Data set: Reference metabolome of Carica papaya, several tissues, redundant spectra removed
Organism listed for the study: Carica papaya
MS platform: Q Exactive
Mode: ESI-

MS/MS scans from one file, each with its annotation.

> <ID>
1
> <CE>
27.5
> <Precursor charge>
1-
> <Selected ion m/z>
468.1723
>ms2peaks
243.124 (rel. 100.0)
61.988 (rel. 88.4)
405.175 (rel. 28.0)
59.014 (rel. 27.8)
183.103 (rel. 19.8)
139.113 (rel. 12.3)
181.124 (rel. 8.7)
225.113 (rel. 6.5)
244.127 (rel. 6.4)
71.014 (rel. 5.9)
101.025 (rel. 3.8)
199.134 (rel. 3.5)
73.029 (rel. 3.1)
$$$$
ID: Level 4: C18H30NO13-.
Peaks: 59.014 C2H3O2- | 71.014 C3H3O2- | 139.113 C9H15O- | 181.124 C11H17O2- | 183.103 C10H15O3- | 225.113 C12H17O4- | 243.124 C12H19O5-

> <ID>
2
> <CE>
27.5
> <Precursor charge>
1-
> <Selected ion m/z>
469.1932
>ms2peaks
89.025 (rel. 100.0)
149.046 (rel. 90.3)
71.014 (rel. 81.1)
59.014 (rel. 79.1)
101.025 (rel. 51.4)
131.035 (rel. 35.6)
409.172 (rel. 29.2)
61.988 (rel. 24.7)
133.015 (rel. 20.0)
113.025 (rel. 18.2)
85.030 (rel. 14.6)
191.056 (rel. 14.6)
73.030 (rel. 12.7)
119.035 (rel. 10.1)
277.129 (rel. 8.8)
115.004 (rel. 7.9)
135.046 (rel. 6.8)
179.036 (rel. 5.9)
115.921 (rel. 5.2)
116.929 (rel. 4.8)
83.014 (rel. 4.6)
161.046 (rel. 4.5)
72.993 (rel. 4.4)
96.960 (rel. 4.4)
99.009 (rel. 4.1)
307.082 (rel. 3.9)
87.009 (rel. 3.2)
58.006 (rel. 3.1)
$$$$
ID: Ion formula C19H33O13-; adduct and structure open. Confidence 0.99.
Peaks: 59.014 C2H3O2- | 71.014 C3H3O2- | 72.993 C2HO3- | 73.030 C3H5O2- | 83.014 C4H3O2- | 85.030 C4H5O2- | 89.025 C3H5O3- | 99.009 C4H3O3- | 101.025 C4H5O3- | 113.025 C5H5O3- | 115.004 C4H3O4- | 119.035 C4H7O4- | 131.035 C5H7O4- | 133.015 C4H5O5- | 135.046 C8H7O2- | 149.046 C5H9O5- | 161.046 C6H9O5- | 179.036 C9H7O4- | 191.056 C7H11O6- | 277.129 C12H21O7- | 409.172 C17H29O11- (loss of C2H4O2)

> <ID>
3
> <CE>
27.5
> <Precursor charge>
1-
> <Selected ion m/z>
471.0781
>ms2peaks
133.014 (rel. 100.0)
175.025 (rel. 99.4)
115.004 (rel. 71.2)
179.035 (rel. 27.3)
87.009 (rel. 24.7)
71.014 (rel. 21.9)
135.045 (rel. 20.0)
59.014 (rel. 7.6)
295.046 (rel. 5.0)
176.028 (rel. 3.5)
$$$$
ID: Level 4: C19H20O14 | [M-H]-.
Peaks: 59.014 C2H3O2- | 71.014 C3H3O2- | 87.009 C3H3O3- | 115.004 C4H3O4- | 133.014 C4H5O5- | 135.045 C8H7O2- | 175.025 C6H7O6- | 179.035 C9H7O4- | 295.046 C13H11O8-
